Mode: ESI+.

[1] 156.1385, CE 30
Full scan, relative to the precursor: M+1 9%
	55.055 (22)
	58.065 (38)
	69.070 (33)
	83.086 (85) C6H11+
	98.097 (999) C6H12N+
	111.080 (75) C7H11O+
	111.092 (108)
	128.107 (37)
	139.076 (45)
	156.138 (204) C9H18NO+ (precursor)
What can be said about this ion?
Ion formula C9H18NO+; adduct and structure open. Estimated probability 0.99. Elutes at 2.8 min.
Chance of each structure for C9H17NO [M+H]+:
  Triacetonamine, CC1(C)CC(=O)CC(C)(C)N1 0.16
  none of these 0.84

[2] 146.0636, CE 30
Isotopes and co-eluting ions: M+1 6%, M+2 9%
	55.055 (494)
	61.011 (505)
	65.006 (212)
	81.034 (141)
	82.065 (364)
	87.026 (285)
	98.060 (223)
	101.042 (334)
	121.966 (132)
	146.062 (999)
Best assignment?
Unknown. Elutes at 2.9 min.

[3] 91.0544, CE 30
	56.992 (7)
	65.039 (163) C5H5+
	81.904 (7)
	91.054 (999) C7H7+ (precursor)
Which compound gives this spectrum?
Ion formula C7H7+; adduct and structure open. Estimated probability 0.97. Elutes at 2.9 min.

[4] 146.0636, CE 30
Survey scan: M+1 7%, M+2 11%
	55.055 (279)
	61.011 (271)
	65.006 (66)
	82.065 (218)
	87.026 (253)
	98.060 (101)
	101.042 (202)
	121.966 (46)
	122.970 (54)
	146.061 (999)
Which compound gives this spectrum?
Not annotated. Elutes at 3.1 min.

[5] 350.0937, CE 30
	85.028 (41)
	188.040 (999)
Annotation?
No annotation. Elutes at 3.1 min.

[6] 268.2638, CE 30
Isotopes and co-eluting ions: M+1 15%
	56.050 (47) C3H6N+
	67.054 (25) C5H7+
	69.070 (29) C5H9+
	81.070 (31) C6H9+
	83.086 (29) C6H11+
	95.086 (31) C7H11+
	97.101 (21) C7H13+
	238.253 (114) C16H32N+
	250.253 (75) C17H32N+
	268.264 (999) C17H34NO+ (precursor)
Best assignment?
Ion formula C17H34NO+; adduct and structure open. Estimated probability 1.00. Elutes at 3.2 min.

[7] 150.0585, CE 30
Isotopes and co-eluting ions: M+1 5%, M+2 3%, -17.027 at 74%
	69.034 (60) C4H5O+
	86.060 (999) C4H8NO+
	105.037 (24)
	133.032 (254) C5H9O2S+
Best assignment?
C5H12NO2S+; most likely C5H11NO2S as [M+H]+. No structure assigned. Estimated probability 0.96. Elutes at 3.4 min.
Chance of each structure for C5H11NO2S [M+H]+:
  4-methylsulfinylbutanamide, CS(=O)CCCC(N)=O 0.11
  none of these 0.89

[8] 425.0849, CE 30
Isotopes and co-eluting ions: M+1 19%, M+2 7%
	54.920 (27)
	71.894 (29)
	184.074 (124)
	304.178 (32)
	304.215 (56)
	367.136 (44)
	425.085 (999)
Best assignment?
No annotation. Elutes at 3.4 min.

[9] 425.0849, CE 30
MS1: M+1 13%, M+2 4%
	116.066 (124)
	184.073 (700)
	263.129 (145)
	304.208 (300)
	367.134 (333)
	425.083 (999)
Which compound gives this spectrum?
Not annotated. Elutes at 3.5 min.

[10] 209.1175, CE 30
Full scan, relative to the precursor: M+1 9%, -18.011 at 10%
	107.086 (289) C8H11+
	121.065 (315) C8H9O+
	121.101 (268) C9H13+
	131.086 (725) C10H11+
	145.101 (328) C11H13+
	149.096 (759) C10H13O+
	163.112 (333) C11H15O+
	167.143 (266)
	191.107 (442) C12H15O2+
	209.117 (999) C12H17O3+ (precursor)
Best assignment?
Precursor ion composition C12H17O3+; no structure assigned. Elutes at 3.6 min.

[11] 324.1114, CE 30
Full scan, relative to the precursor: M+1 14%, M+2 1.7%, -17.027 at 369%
	61.011 (24)
	83.049 (45) C5H7O+
	87.026 (57) C4H7S+
	103.058 (357) C5H11S+
	118.065 (22)
	127.076 (25)
	131.053 (999) C6H11OS+
	145.050 (68) C6H9O4+
	162.054 (57) C9H8NO2+
	213.040 (55) C9H9O6+
Which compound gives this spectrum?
Precursor ion composition C12H22NO7S+; no structure assigned. Elutes at 3.7 min.

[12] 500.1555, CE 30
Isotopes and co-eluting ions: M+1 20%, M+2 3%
	132.081 (29)
	145.052 (31)
	160.076 (999) C10H10NO+
What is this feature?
Formula only (level 4): ion C25H26NO10+; adduct uncertain. Elutes at 3.7 min.

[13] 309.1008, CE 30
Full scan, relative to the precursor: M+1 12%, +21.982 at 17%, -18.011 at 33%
	55.055 (20)
	101.060 (39)
	119.053 (253) C5H11OS+
	127.039 (23)
	147.048 (999) C6H11O2S+
	165.058 (73) C6H13O3S+
	189.094 (21)
	231.105 (27)
	309.100 (26) C12H21O7S+ (precursor)
What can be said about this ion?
Ion formula probably C12H21O7S+. Another ion of the same compound would help confirm this. Estimated probability 0.80. Elutes at 4.0 min.

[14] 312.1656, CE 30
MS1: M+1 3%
	57.034 (29)
	69.070 (106) C5H9+
	75.044 (322) C3H7O2+
	85.029 (52) C4H5O2+
	97.065 (88) C6H9O+
	115.076 (999) C6H11O2+
	133.086 (505) C6H13O3+
What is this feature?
Ion formula C12H26NO8+; adduct and structure open. Estimated probability 1.00. Elutes at 4.1 min.

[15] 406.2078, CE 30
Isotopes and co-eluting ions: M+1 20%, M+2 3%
	85.029 (113) C4H5O2+
	99.044 (132) C5H7O2+
	105.070 (159) C8H9+
	107.086 (198) C8H11+
	121.101 (157) C9H13+
	163.112 (799) C11H15O+
	181.122 (333) C11H17O2+
	191.107 (999) C12H15O2+
	209.117 (501) C12H17O3+
	227.128 (768) C12H19O4+
What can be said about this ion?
C18H32NO9+; most likely C18H28O9 as [M+NH4]+. No structure assigned. Estimated probability 0.99. Elutes at 4.1 min.
Chance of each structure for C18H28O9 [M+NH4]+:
  12:4+3O fatty acyl hexoside, O=C(O)CC1CCC(=O)C1CC=CCCOC1OC(CO)C(O)C(O)C1O 0.06
  CC=CC(CC1C(=O)CCC1CC(=O)O)OC1OC(CO)C(O)C(O)C1O 0.05
  none of these 0.89

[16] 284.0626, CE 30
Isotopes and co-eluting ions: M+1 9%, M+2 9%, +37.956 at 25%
	76.022 (174) C2H6NS+
	81.001 (489) CH5O2S+
	112.076 (96) C6H10NO+
	122.027 (343) C3H8NO2S+
	135.048 (812) C5H11O2S+
	163.043 (260) C6H11O3S+
	181.053 (999) C6H13O4S+
	238.057 (286) C8H16NO3S2+
	266.051 (102) C9H16NO4S2+
	284.062 (218) C9H18NO5S2+ (precursor)
Best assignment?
C9H18NO5S2+; most likely C9H17NO5S2 as [M+H]+. No structure assigned. Class: Carboxylic acids and derivatives. Estimated probability 0.98. Elutes at 4.3 min.
Chance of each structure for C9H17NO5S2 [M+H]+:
  CS(=O)(=O)CCCCC(=O)NC(CS)C(=O)O (in silico) 0.15
  none of these 0.85

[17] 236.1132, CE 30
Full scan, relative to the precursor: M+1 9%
	69.070 (158) C5H9+
	73.065 (41) C4H9O+
	97.065 (79) C6H9O+
	115.075 (999) C6H11O2+
	219.048 (61)
Best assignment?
C9H18NO6+; most likely C9H14O6 as [M+NH4]+. No structure assigned. Estimated probability 0.76. Elutes at 4.3 min.

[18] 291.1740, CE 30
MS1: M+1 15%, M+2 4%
	60.081 (24)
	84.081 (222) C5H10N+
	85.028 (215) C4H5O2+
	132.084 (999) C6H14NS+
	232.162 (35)
	291.174 (305) C13H27N2O3S+ (precursor)
Identity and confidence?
C13H27N2O3S+; most likely C13H26N2O3S as [M+H]+. No structure assigned. Class: Carboxylic acids and derivatives. Estimated probability 0.98. Elutes at 4.3 min.

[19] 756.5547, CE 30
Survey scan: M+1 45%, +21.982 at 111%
	60.081 (22)
	86.096 (94) C5H12N+
	125.000 (44) C2H6O4P+
	184.073 (999) C5H15NO4P+
	756.554 (33) C42H79NO8P+ (precursor)
Identity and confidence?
[M+H]+ of PC 34:3, C42H78NO8P (rule-based lipid annotation). Elutes at 4.4 min.

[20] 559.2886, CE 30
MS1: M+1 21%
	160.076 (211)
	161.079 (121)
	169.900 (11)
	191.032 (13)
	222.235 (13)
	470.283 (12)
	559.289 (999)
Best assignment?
Unassigned. Elutes at 4.4 min.

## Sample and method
Organism: Arabidopsis thaliana
MS platform: Thermo Q Exactive HF hybrid Orbitrap
This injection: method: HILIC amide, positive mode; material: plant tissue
Title: Arabidopsis Nit1 knockout metabolomics
